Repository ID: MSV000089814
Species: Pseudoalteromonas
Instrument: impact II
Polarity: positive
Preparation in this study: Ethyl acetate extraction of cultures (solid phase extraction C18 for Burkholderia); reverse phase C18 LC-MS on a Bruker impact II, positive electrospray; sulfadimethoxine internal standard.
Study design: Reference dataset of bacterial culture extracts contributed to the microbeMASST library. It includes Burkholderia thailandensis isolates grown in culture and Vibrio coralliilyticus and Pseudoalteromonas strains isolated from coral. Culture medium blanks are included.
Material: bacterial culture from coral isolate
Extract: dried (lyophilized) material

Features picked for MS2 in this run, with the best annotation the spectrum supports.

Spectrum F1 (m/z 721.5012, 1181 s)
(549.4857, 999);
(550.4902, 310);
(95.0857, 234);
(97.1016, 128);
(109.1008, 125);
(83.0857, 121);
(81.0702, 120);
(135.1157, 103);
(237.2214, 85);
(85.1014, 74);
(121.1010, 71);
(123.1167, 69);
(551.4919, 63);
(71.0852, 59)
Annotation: C38H74O10P+; most likely C38H73O10P as [M+H]+. No structure assigned. Likely class: Glycerophospholipids. Estimated probability 0.95.
Peak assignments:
- 71.0852 C5H11+
- 81.0702 C6H9+
- 83.0857 C6H11+
- 85.1014 C6H13+
- 95.0857 C7H11+
- 97.1016 C7H13+
- 109.1008 C8H13+
- 121.1010 C9H13+
- 123.1167 C9H15+
- 237.2214 C16H29O+
- 549.4857 C35H65O4+

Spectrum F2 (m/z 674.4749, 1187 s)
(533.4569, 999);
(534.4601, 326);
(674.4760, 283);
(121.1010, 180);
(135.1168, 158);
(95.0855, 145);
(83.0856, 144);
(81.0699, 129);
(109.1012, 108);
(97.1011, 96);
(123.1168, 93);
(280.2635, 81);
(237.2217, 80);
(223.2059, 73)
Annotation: [M+H]+ of PE 31:2, C36H68NO8P (rule-based lipid annotation).
Peak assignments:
- 81.0699 C6H9+
- 83.0856 C6H11+
- 95.0855 C7H11+
- 97.1011 C7H13+
- 109.1012 C8H13+
- 121.1010 C9H13+
- 123.1168 C9H15+
- 135.1168 C10H15+
- 223.2059 C15H27O+
- 237.2217 C16H29O+
- 280.2635 C18H34NO+
- 533.4569 C34H61O4+
- 674.4760 precursor

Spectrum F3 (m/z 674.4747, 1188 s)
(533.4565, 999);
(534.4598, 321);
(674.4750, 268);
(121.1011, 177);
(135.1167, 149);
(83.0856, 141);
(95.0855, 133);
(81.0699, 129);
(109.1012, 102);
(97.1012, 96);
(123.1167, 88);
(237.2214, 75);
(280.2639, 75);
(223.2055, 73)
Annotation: Level 3: PE 31:2 | C36H68NO8P | [M+H]+.
Peak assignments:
- 81.0699 C6H9+
- 83.0856 C6H11+
- 95.0855 C7H11+
- 97.1012 C7H13+
- 109.1012 C8H13+
- 121.1011 C9H13+
- 123.1167 C9H15+
- 135.1167 C10H15+
- 223.2055 C15H27O+
- 237.2214 C16H29O+
- 280.2639 C18H34NO+
- 533.4565 C34H61O4+
- 674.4750 precursor

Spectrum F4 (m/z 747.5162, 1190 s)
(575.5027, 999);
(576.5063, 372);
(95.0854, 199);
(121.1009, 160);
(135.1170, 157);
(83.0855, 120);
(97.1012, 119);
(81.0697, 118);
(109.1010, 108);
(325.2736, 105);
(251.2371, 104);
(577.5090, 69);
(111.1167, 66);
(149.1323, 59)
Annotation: Tentative composition C40H76O10P+.
Peak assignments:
- 81.0697 C6H9+
- 83.0855 C6H11+
- 95.0854 C7H11+
- 97.1012 C7H13+
- 109.1010 C8H13+
- 111.1167 C8H15+
- 121.1009 C9H13+
- 135.1170 C10H15+
- 149.1323 C11H17+
- 251.2371 C17H31O+
- 325.2736 C20H37O3+
- 575.5027 C37H67O4+

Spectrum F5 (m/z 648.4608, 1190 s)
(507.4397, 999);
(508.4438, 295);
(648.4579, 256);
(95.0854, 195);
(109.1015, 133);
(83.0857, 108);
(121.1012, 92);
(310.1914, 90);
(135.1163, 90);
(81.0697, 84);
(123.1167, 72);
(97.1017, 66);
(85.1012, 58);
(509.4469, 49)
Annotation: PE 29:1, C34H66NO8P, [M+H]+; phosphatidylethanolamine by its class-specific fragments.
Peak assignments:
- 81.0697 C6H9+
- 83.0857 C6H11+
- 85.1012 C6H13+
- 95.0854 C7H11+
- 97.1017 C7H13+
- 109.1015 C8H13+
- 121.1012 C9H13+
- 123.1167 C9H15+
- 135.1163 C10H15+
- 507.4397 C32H59O4+
- 648.4579 precursor

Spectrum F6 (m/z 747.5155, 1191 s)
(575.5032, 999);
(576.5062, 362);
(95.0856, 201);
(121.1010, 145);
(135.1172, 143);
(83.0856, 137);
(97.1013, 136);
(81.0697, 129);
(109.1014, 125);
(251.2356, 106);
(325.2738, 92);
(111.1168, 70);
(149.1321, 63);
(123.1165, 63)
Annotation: Tentative composition C40H76O10P+.
Peak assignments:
- 81.0697 C6H9+
- 83.0856 C6H11+
- 95.0856 C7H11+
- 97.1013 C7H13+
- 109.1014 C8H13+
- 111.1168 C8H15+
- 121.1010 C9H13+
- 123.1165 C9H15+
- 135.1172 C10H15+
- 149.1321 C11H17+
- 325.2738 C20H37O3+
- 575.5032 C37H67O4+

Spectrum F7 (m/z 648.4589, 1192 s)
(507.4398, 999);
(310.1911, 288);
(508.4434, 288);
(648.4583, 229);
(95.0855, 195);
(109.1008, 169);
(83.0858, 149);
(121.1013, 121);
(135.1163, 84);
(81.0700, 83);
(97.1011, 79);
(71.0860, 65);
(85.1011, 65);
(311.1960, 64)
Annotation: PE 29:1, C34H66NO8P, [M+H]+; phosphatidylethanolamine by its class-specific fragments. Only the total of carbons and double bonds is known.
Peak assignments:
- 71.0860 C5H11+
- 81.0700 C6H9+
- 83.0858 C6H11+
- 85.1011 C6H13+
- 95.0855 C7H11+
- 97.1011 C7H13+
- 109.1008 C8H13+
- 121.1013 C9H13+
- 135.1163 C10H15+
- 507.4398 C32H59O4+
- 648.4583 precursor

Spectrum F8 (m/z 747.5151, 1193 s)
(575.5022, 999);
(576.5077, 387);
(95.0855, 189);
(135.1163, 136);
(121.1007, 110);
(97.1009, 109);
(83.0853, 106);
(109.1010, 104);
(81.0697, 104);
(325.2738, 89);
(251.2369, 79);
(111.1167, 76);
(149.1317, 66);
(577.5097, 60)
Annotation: Tentative composition C40H76O10P+.
Peak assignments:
- 81.0697 C6H9+
- 83.0853 C6H11+
- 95.0855 C7H11+
- 97.1009 C7H13+
- 109.1010 C8H13+
- 111.1167 C8H15+
- 121.1007 C9H13+
- 135.1163 C10H15+
- 149.1317 C11H17+
- 251.2369 C17H31O+
- 325.2738 C20H37O3+
- 575.5022 C37H67O4+

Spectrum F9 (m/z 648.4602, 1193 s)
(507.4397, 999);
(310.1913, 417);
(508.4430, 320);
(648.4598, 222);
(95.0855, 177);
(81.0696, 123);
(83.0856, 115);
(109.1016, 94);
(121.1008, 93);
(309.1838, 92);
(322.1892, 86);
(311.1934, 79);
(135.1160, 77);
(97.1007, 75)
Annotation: Lipid: PE 29:1 (C34H66NO8P, [M+H]+).
Peak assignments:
- 81.0696 C6H9+
- 83.0856 C6H11+
- 95.0855 C7H11+
- 97.1007 C7H13+
- 109.1016 C8H13+
- 121.1008 C9H13+
- 135.1160 C10H15+
- 309.1838 C21H25O2+
- 507.4397 C32H59O4+
- 648.4598 precursor

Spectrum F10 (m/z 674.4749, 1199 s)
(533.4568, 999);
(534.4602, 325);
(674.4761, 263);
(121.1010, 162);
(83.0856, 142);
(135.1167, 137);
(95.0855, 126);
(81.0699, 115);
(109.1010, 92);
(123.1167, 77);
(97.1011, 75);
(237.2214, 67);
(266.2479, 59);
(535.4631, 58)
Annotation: Fragments are those of a phosphatidylethanolamine. Mass fits PE 31:2, C36H68NO8P, as [M+H]+.
Peak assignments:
- 81.0699 C6H9+
- 83.0856 C6H11+
- 95.0855 C7H11+
- 97.1011 C7H13+
- 109.1010 C8H13+
- 121.1010 C9H13+
- 123.1167 C9H15+
- 135.1167 C10H15+
- 237.2214 C16H29O+
- 266.2479 C17H32NO+
- 533.4568 C34H61O4+
- 674.4761 precursor

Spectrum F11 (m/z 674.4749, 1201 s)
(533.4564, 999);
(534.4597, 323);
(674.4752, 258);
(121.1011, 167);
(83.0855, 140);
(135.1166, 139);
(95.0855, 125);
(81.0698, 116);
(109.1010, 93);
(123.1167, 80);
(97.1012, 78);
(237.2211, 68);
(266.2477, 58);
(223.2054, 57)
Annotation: [M+H]+ of PE 31:2, C36H68NO8P (rule-based lipid annotation).
Peak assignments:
- 81.0698 C6H9+
- 83.0855 C6H11+
- 95.0855 C7H11+
- 97.1012 C7H13+
- 109.1010 C8H13+
- 121.1011 C9H13+
- 123.1167 C9H15+
- 135.1166 C10H15+
- 223.2054 C15H27O+
- 237.2211 C16H29O+
- 266.2477 C17H32NO+
- 533.4564 C34H61O4+
- 674.4752 precursor

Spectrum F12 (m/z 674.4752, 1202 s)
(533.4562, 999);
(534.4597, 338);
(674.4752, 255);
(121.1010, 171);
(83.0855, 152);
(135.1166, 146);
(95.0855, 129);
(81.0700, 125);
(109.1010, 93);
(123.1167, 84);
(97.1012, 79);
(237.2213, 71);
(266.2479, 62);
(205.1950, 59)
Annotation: Fragments are those of a phosphatidylethanolamine. Mass fits PE 31:2, C36H68NO8P, as [M+H]+.
Peak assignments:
- 81.0700 C6H9+
- 83.0855 C6H11+
- 95.0855 C7H11+
- 97.1012 C7H13+
- 109.1010 C8H13+
- 121.1010 C9H13+
- 123.1167 C9H15+
- 135.1166 C10H15+
- 205.1950 C15H25+
- 237.2213 C16H29O+
- 266.2479 C17H32NO+
- 533.4562 C34H61O4+
- 674.4752 precursor

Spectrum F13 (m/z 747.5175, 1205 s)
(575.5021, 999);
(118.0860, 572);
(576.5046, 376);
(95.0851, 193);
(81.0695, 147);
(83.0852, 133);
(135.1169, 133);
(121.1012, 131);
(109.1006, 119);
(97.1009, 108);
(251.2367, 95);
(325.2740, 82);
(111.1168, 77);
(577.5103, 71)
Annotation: Tentative composition C40H76O10P+.
Peak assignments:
- 81.0695 C6H9+
- 83.0852 C6H11+
- 95.0851 C7H11+
- 97.1009 C7H13+
- 109.1006 C8H13+
- 111.1168 C8H15+
- 121.1012 C9H13+
- 135.1169 C10H15+
- 251.2367 C17H31O+
- 325.2740 C20H37O3+
- 575.5021 C37H67O4+

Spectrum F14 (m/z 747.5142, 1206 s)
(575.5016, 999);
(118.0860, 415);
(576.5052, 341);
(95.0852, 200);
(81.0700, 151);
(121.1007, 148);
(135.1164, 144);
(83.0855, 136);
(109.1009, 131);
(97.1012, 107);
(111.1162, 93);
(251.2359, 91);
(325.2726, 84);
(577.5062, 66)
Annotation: Tentative composition C40H76O10P+.
Peak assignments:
- 81.0700 C6H9+
- 83.0855 C6H11+
- 95.0852 C7H11+
- 97.1012 C7H13+
- 109.1009 C8H13+
- 111.1162 C8H15+
- 121.1007 C9H13+
- 135.1164 C10H15+
- 251.2359 C17H31O+
- 325.2726 C20H37O3+
- 575.5016 C37H67O4+

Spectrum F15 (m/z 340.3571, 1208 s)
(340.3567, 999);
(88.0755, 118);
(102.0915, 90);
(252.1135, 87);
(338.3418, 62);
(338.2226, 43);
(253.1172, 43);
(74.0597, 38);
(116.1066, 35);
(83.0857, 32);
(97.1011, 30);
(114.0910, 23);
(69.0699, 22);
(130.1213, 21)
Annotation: C22H46NO+; most likely C22H45NO as [M+H]+. No structure assigned. Estimated probability 0.93.
Candidates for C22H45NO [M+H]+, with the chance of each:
- Docosanamide, CCCCCCCCCCCCCCCCCCCCCC(N)=O (50%)
- none of these (50%)
Peak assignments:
- 69.0699 C5H9+
- 74.0597 C3H8NO+
- 83.0857 C6H11+
- 88.0755 C4H10NO+
- 97.1011 C7H13+
- 102.0915 C5H12NO+
- 114.0910 C6H12NO+
- 116.1066 C6H14NO+
- 340.3567 precursor

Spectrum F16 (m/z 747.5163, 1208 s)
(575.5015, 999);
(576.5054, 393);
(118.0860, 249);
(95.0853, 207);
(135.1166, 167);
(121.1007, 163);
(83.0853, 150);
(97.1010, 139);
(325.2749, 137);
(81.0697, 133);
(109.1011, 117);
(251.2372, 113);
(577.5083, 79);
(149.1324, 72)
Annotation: Tentative composition C40H76O10P+.
Peak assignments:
- 81.0697 C6H9+
- 83.0853 C6H11+
- 95.0853 C7H11+
- 97.1010 C7H13+
- 109.1011 C8H13+
- 121.1007 C9H13+
- 135.1166 C10H15+
- 149.1324 C11H17+
- 251.2372 C17H31O+
- 575.5015 C37H67O4+

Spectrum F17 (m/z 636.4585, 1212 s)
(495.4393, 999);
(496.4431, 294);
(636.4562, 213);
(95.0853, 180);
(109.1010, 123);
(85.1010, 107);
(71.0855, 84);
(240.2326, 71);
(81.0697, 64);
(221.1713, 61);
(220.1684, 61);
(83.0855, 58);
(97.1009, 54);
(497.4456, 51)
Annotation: [M+H]+ of PE 28:0, C33H66NO8P (rule-based lipid annotation). Only the total of carbons and double bonds is known.
Peak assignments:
- 71.0855 C5H11+
- 81.0697 C6H9+
- 83.0855 C6H11+
- 85.1010 C6H13+
- 95.0853 C7H11+
- 97.1009 C7H13+
- 109.1010 C8H13+
- 240.2326 C15H30NO+
- 495.4393 C31H59O4+
- 636.4562 precursor

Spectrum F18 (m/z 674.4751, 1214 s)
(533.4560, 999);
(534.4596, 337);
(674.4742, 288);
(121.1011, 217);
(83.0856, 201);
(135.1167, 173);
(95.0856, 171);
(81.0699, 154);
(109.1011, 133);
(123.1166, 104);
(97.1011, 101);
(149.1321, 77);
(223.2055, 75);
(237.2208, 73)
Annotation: Level 3: PE 31:2 | C36H68NO8P | [M+H]+.
Peak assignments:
- 81.0699 C6H9+
- 83.0856 C6H11+
- 95.0856 C7H11+
- 97.1011 C7H13+
- 109.1011 C8H13+
- 121.1011 C9H13+
- 123.1166 C9H15+
- 135.1167 C10H15+
- 149.1321 C11H17+
- 223.2055 C15H27O+
- 237.2208 C16H29O+
- 533.4560 C34H61O4+
- 674.4742 precursor

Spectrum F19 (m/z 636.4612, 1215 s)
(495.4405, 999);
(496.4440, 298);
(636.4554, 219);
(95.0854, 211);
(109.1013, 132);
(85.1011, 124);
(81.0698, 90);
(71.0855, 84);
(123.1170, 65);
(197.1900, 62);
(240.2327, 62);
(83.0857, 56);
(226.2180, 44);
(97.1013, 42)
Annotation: Lipid: PE 28:0 (C33H66NO8P, [M+H]+).
Peak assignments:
- 71.0855 C5H11+
- 81.0698 C6H9+
- 83.0857 C6H11+
- 85.1011 C6H13+
- 95.0854 C7H11+
- 97.1013 C7H13+
- 109.1013 C8H13+
- 123.1170 C9H15+
- 197.1900 C13H25O+
- 240.2327 C15H30NO+
- 495.4405 C31H59O4+
- 636.4554 precursor

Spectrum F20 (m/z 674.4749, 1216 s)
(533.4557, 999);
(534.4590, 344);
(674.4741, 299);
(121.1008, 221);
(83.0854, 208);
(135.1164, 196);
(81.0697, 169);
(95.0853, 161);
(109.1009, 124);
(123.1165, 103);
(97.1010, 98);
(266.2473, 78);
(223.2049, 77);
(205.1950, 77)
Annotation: Lipid: PE 31:2 (C36H68NO8P, [M+H]+).
Peak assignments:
- 81.0697 C6H9+
- 83.0854 C6H11+
- 95.0853 C7H11+
- 97.1010 C7H13+
- 109.1009 C8H13+
- 121.1008 C9H13+
- 123.1165 C9H15+
- 135.1164 C10H15+
- 205.1950 C15H25+
- 223.2049 C15H27O+
- 266.2473 C17H32NO+
- 533.4557 C34H61O4+
- 674.4741 precursor

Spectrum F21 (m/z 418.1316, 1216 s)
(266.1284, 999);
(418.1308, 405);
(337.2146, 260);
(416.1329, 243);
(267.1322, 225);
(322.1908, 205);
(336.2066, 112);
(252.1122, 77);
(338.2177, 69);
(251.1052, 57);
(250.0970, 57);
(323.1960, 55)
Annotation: No confident match or formula.

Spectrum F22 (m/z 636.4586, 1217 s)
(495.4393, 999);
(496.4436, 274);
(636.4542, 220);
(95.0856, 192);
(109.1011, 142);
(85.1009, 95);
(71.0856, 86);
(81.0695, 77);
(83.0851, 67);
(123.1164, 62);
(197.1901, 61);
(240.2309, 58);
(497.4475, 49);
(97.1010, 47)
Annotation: Lipid: PE 28:0 (C33H66NO8P, [M+H]+).
Peak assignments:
- 71.0856 C5H11+
- 81.0695 C6H9+
- 83.0851 C6H11+
- 85.1009 C6H13+
- 95.0856 C7H11+
- 97.1010 C7H13+
- 109.1011 C8H13+
- 123.1164 C9H15+
- 197.1901 C13H25O+
- 495.4393 C31H59O4+
- 636.4542 precursor

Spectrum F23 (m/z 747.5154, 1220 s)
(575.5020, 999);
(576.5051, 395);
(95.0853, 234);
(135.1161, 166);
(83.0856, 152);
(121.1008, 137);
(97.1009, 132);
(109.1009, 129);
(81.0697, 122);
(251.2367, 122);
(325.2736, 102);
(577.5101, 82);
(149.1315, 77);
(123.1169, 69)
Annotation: Tentative composition C40H76O10P+.
Peak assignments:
- 81.0697 C6H9+
- 83.0856 C6H11+
- 95.0853 C7H11+
- 97.1009 C7H13+
- 109.1009 C8H13+
- 121.1008 C9H13+
- 123.1169 C9H15+
- 135.1161 C10H15+
- 149.1315 C11H17+
- 251.2367 C17H31O+
- 325.2736 C20H37O3+
- 575.5020 C37H67O4+

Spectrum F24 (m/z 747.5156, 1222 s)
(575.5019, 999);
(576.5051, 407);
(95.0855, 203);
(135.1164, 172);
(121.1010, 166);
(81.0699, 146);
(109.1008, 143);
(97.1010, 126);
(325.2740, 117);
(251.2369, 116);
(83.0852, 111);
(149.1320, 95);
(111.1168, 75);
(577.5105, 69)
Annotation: Tentative composition C40H76O10P+.
Peak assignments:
- 81.0699 C6H9+
- 83.0852 C6H11+
- 95.0855 C7H11+
- 97.1010 C7H13+
- 109.1008 C8H13+
- 111.1168 C8H15+
- 121.1010 C9H13+
- 135.1164 C10H15+
- 149.1320 C11H17+
- 251.2369 C17H31O+
- 325.2740 C20H37O3+
- 575.5019 C37H67O4+

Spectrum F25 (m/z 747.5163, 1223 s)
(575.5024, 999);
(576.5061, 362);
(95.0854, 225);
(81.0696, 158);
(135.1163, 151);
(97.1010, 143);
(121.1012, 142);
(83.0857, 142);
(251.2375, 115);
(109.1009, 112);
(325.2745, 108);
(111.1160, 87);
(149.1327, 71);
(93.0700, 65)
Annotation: Tentative composition C40H76O10P+.
Peak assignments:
- 81.0696 C6H9+
- 83.0857 C6H11+
- 93.0700 C7H9+
- 95.0854 C7H11+
- 97.1010 C7H13+
- 109.1009 C8H13+
- 111.1160 C8H15+
- 121.1012 C9H13+
- 135.1163 C10H15+
- 149.1327 C11H17+
- 251.2375 C17H31O+
- 325.2745 C20H37O3+
- 575.5024 C37H67O4+

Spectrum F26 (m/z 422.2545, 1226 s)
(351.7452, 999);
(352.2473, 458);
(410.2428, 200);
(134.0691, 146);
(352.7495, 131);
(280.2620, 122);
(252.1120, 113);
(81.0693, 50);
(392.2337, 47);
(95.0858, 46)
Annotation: Unassigned.

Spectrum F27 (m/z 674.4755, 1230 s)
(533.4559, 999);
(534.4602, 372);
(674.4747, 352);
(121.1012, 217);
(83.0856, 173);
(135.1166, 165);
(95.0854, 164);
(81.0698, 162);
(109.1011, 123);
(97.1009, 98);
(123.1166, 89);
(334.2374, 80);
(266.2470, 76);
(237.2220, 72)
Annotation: phosphatidylethanolamine; PE 31:2; C36H68NO8P; [M+H]+.
Peak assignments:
- 81.0698 C6H9+
- 83.0856 C6H11+
- 95.0854 C7H11+
- 97.1009 C7H13+
- 109.1011 C8H13+
- 121.1012 C9H13+
- 123.1166 C9H15+
- 135.1166 C10H15+
- 237.2220 C16H29O+
- 266.2470 C17H32NO+
- 334.2374 C20H32NO3+
- 533.4559 C34H61O4+
- 674.4747 precursor

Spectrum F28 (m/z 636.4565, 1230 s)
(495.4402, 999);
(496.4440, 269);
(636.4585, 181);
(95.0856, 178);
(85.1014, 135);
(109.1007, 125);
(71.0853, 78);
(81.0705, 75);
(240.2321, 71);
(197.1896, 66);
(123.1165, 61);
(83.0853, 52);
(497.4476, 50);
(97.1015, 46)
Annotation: phosphatidylethanolamine; PE 28:0; C33H66NO8P; [M+H]+.
Peak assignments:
- 71.0853 C5H11+
- 81.0705 C6H9+
- 83.0853 C6H11+
- 85.1014 C6H13+
- 95.0856 C7H11+
- 97.1015 C7H13+
- 109.1007 C8H13+
- 123.1165 C9H15+
- 197.1896 C13H25O+
- 240.2321 C15H30NO+
- 495.4402 C31H59O4+
- 636.4585 precursor

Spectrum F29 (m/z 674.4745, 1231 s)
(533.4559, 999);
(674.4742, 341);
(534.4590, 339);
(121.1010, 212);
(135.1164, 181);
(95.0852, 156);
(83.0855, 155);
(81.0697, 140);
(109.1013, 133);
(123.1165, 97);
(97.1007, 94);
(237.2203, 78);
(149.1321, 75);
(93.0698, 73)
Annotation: [M+H]+ of PE 31:2, C36H68NO8P (rule-based lipid annotation).
Peak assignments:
- 81.0697 C6H9+
- 83.0855 C6H11+
- 93.0698 C7H9+
- 95.0852 C7H11+
- 97.1007 C7H13+
- 109.1013 C8H13+
- 121.1010 C9H13+
- 123.1165 C9H15+
- 135.1164 C10H15+
- 149.1321 C11H17+
- 237.2203 C16H29O+
- 533.4559 C34H61O4+
- 674.4742 precursor

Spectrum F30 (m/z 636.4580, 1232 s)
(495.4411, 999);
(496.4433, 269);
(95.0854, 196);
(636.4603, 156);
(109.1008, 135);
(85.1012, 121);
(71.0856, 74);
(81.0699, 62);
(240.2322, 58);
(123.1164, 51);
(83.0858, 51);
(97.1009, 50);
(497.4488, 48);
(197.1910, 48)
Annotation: [M+H]+ of PE 28:0, C33H66NO8P (rule-based lipid annotation).
Peak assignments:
- 71.0856 C5H11+
- 81.0699 C6H9+
- 83.0858 C6H11+
- 85.1012 C6H13+
- 95.0854 C7H11+
- 97.1009 C7H13+
- 109.1008 C8H13+
- 123.1164 C9H15+
- 240.2322 C15H30NO+
- 495.4411 C31H59O4+
- 636.4603 precursor
